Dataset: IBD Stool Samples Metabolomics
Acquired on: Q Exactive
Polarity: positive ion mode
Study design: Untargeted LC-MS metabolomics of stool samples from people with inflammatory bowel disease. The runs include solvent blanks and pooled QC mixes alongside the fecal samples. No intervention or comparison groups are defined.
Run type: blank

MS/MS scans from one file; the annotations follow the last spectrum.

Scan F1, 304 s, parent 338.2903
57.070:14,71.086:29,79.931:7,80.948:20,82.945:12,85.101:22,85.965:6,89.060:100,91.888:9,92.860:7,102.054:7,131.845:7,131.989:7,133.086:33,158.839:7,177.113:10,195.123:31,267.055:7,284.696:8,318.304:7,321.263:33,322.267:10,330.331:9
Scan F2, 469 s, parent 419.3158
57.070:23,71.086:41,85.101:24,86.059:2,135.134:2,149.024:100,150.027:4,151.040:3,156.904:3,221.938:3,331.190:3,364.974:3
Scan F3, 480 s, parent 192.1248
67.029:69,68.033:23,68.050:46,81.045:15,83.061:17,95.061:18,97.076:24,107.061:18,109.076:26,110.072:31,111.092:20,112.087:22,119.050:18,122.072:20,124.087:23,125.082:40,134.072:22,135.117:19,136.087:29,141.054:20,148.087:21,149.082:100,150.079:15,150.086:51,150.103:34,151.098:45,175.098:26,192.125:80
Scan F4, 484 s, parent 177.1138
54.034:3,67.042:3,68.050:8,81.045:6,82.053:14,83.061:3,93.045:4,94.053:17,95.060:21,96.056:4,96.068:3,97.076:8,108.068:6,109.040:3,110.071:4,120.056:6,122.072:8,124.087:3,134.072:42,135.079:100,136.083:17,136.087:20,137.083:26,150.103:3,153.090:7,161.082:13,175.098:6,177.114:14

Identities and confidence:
F1 (338.2903): C17H40NO5+; most likely C17H36O5 as [M+NH4]+. No structure assigned. Likely class: Organooxygen compounds.
Candidates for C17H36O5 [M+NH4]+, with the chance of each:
  2-[2-[2-(2-nonoxyethoxy)ethoxy]ethoxy]ethanol, CCCCCCCCCOCCOCCOCCOCCO, p=0.29
  2-[2-[2-[2-(7-methyloctoxy)ethoxy]ethoxy]ethoxy]ethanol, CC(C)CCCCCCOCCOCCOCCOCCO, p=0.18
  2-[2-[2-[2-(6-methyloctoxy)ethoxy]ethoxy]ethoxy]ethanol, CCC(C)CCCCCOCCOCCOCCOCCO, p=0.09
  other, p=0.44
Peak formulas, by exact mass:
  321.263: C17H37O5+ (loss of NH3)
  195.123: C8H19O5+ (loss of C9H21N)
  85.101: C6H13+
  71.086: C5H11+
  57.070: C4H9+
F2 (419.3158): Level 4: C26H42O4 | [M+H]+.
Peak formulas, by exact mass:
  149.024: C8H5O3+
  85.101: C6H13+
  71.086: C5H11+
  57.070: C4H9+
F3 (192.1248): Composition C9H14N5+; not identified further.
Peak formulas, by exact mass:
  192.125: C9H14N5+ (precursor)
  175.098: C9H11N4+ (loss of NH3)
  151.098: C7H11N4+ (loss of C2H3N)
  150.103: C8H12N3+ (loss of CH2N2)
  149.082: C7H9N4+ (loss of C2H5N)
  148.087: C8H10N3+ (loss of CH4N2)
  136.087: C7H10N3+ (loss of C2H4N2)
  134.072: C7H8N3+ (loss of C2H6N2)
  125.082: C5H9N4+ (loss of C4H5N)
  124.087: C6H10N3+ (loss of C3H4N2)
  122.072: C6H8N3+ (loss of C3H6N2)
  112.087: C5H10N3+ (loss of C4H4N2)
  111.092: C6H11N2+ (loss of C3H3N3)
  110.072: C5H8N3+ (loss of C4H6N2)
  109.076: C6H9N2+ (loss of C3H5N3)
  107.061: C6H7N2+ (loss of C3H7N3)
  97.076: C5H9N2+ (loss of C4H5N3)
  95.061: C5H7N2+ (loss of C4H7N3)
  83.061: C4H7N2+ (loss of C5H7N3)
  81.045: C4H5N2+ (loss of C5H9N3)
  68.050: C4H6N+ (loss of C5H8N4)
  67.029: C3H3N2+ (loss of C6H11N3)
F4 (177.1138): Composition C9H13N4+; not identified further. This ion alone may not settle the call.
Peak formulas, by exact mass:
  177.114: C9H13N4+ (precursor)
  161.082: C8H9N4+ (loss of CH4)
  136.087: C7H10N3+ (loss of C2H3N)
  135.079: C7H9N3+•
  134.072: C7H8N3+ (loss of C2H5N)
  122.072: C6H8N3+ (loss of C3H5N)
  120.056: C6H6N3+ (loss of C3H7N)
  110.071: C5H8N3+ (loss of C4H5N)
  97.076: C5H9N2+ (loss of C4H4N2)
  95.060: C5H7N2+ (loss of C4H6N2)
  94.053: C5H6N2+•
  93.045: C5H5N2+ (loss of C4H8N2)
  81.045: C4H5N2+ (loss of C5H8N2)
  68.050: C4H6N+ (loss of C5H7N3)
